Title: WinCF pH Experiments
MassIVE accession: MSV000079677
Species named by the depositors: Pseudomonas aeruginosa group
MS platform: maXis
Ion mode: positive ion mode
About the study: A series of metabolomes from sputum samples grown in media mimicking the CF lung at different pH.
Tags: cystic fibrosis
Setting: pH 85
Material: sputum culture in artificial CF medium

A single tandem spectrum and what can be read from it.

Spectrum(title=1, parent_mz=544.3376, precursor_charge="1+", retention_time_s=325, peaks={95.098: 19, 104.105: 27, 106.107: 18, 119.085: (38, "C9H11+"), 128.074: 20, 184.072: (100, "C5H15NO4P+"), 207.996: 33, 229.194: (19, "C17H25+"), 269.241: 18, 274.219: 19, 365.204: 19, 445.283: 19, 459.260: 23, 499.210: 18})
Fragments are those of a lysophosphatidylcholine. Mass fits LPC 20:4, C28H50NO7P, as [M+H]+.
